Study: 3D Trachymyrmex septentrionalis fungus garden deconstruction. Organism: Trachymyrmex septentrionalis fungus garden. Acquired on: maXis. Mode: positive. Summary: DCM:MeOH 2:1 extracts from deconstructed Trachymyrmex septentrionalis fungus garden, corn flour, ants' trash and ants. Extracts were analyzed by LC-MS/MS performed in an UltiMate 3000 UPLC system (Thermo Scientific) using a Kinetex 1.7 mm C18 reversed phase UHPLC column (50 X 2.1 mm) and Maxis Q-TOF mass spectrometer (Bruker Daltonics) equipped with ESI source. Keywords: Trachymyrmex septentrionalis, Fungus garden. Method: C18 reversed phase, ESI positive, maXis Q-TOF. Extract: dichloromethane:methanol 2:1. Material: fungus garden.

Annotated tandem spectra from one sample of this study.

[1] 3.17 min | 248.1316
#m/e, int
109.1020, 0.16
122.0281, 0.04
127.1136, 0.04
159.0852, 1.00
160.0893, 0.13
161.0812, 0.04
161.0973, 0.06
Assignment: Fragment formulas: 161.0973 C11H13O+, 159.0852 C8H15OS+, 109.1020 C8H13+. The ion is C11H22NO3S+. Likely class: Carboxylic acids and derivatives. Estimated probability 0.97.

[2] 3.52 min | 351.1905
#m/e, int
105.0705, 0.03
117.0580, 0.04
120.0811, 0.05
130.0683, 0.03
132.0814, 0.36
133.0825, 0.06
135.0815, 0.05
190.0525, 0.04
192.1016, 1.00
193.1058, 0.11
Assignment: Main product ions: 192.1016 C11H14NO2+, 132.0814 C9H10N+. Ion C18H27N2O5+, likely [M+H]+ of C18H26N2O5; structure open. Likely class: Carboxylic acids and derivatives. Estimated probability 0.93.
Candidates for C18H26N2O5 [M+H]+, with the chance of each: CC(C)CC(NC(=O)C(Cc1ccccc1)NCCC(=O)O)C(=O)O 0.37; not listed 0.63

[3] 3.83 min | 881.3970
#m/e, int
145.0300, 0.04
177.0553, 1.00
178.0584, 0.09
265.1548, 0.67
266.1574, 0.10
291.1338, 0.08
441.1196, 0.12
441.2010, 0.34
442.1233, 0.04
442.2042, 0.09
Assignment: Fragment formulas: 291.1338 C15H19N2O4+, 265.1548 C14H21N2O3+, 177.0553 C10H9O3+, 145.0300 C9H5O2+. The ion is C48H57N4O12+. Estimated probability 0.97.
Candidates for C24H28N2O6 [2M+H]+, with the chance of each: Diferuloyl putrescine, COc1cc(C=CC(=O)NCCCCNC(=O)C=Cc2ccc(O)c(OC)c2)ccc1O 0.30; not listed 0.70

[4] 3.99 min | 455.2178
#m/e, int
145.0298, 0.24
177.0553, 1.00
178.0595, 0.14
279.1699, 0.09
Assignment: Assigned ions: 177.0553 C10H9O3+, 145.0298 C9H5O2+. Ion C25H31N2O6+, likely [M+H]+ of C25H30N2O6; structure open. Likely class: Cinnamic acids and derivatives. Estimated probability 0.98.
Candidates for C25H30N2O6 [M+H]+, with the chance of each: COc1cc(C=CC(=O)NCCCCCNC(=O)C=Cc2ccc(O)c(OC)c2)ccc1O (in silico) 0.21; not listed 0.79

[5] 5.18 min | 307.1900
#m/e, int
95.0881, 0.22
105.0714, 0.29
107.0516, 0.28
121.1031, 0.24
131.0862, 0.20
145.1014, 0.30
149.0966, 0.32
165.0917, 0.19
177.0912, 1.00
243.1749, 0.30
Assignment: Main product ions: 177.0912 C11H13O2+, 149.0966 C10H13O+, 145.1014 C11H13+. The ion is C18H27O4+. Estimated probability 0.98.

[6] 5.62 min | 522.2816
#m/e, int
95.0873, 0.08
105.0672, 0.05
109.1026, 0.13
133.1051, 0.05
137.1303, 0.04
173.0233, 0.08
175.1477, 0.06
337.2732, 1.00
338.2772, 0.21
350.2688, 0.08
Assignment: Peaks explained: 350.2688 C21H36NO3+, 337.2732 C21H37O3+, 175.1477 C13H19+, 109.1026 C8H13+. The ion is C24H45NO9P+. Estimated probability 0.99.

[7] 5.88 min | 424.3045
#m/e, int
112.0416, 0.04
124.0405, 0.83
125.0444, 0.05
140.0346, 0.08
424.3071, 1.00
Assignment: Main product ions: 140.0346 C6H6NO3+, 124.0405 C6H6NO2+. The ion is C24H42NO5+. Estimated probability 0.91.

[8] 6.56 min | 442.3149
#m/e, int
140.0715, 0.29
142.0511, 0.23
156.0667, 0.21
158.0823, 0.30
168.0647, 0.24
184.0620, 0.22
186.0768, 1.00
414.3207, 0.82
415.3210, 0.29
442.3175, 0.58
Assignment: Peaks explained: 414.3207 C23H44NO5+, 186.0768 C8H12NO4+, 158.0823 C7H12NO3+, 140.0715 C7H10NO2+. The ion is C24H44NO6+. Estimated probability 0.98.

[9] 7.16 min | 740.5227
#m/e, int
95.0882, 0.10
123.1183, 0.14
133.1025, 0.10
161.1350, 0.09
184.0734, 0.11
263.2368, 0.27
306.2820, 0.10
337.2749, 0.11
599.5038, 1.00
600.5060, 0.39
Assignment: Fragment formulas: 599.5038 C39H67O4+, 337.2749 C21H37O3+, 263.2368 C18H31O+, 184.0734 C5H15NO4P+, 133.1025 C10H13+, 123.1183 C9H15+. The ion is C41H75NO8P+. Estimated probability 1.00.

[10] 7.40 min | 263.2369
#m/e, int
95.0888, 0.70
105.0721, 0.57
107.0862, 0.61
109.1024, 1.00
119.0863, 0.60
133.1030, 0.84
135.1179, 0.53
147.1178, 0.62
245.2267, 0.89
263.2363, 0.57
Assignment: Peaks explained: 245.2267 C18H29+, 147.1178 C11H15+, 109.1024 C8H13+. The ion is C18H31O+. Likely class: Fatty Acyls. Estimated probability 1.00.

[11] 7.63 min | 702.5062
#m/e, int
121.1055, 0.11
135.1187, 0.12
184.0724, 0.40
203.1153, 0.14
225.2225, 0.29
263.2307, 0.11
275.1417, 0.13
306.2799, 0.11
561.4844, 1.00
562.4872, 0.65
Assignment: Fragment formulas: 562.4872 C35H64NO4+, 306.2799 C20H36NO+, 275.1417 C13H24O4P+, 225.2225 C15H29O+. The ion is C38H73NO8P+. Likely class: Glycerophospholipids. Estimated probability 1.00.

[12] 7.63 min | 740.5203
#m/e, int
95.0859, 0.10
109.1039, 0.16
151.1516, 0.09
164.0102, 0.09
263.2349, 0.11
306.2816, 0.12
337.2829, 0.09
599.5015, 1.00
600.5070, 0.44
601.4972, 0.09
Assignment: The ion is C41H75NO8P+. Likely class: Glycerophospholipids. Estimated probability 1.00.

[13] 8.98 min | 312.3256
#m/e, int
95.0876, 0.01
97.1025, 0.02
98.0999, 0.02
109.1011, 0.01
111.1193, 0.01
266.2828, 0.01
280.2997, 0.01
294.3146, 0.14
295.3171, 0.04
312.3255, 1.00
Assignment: Peaks explained: 294.3146 C20H40N+, 97.1025 C7H13+. Ion C20H42NO+, likely [M+H]+ of C20H41NO; structure open. Estimated probability 0.90.

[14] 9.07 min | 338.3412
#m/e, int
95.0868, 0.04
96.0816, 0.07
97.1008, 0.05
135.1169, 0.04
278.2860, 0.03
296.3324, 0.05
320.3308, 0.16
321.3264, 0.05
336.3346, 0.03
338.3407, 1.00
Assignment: Fragment formulas: 320.3308 C22H42N+, 296.3324 C20H42N+, 97.1008 C7H13+, 96.0816 C6H10N+. The ion is C22H44NO+. Estimated probability 0.99.

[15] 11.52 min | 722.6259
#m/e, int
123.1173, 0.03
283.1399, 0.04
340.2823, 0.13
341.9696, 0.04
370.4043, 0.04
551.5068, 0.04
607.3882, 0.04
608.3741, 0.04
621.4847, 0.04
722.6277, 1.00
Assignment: The ion is C42H85NNaO6+. Another ion of the same compound would help confirm this. Estimated probability 0.95.
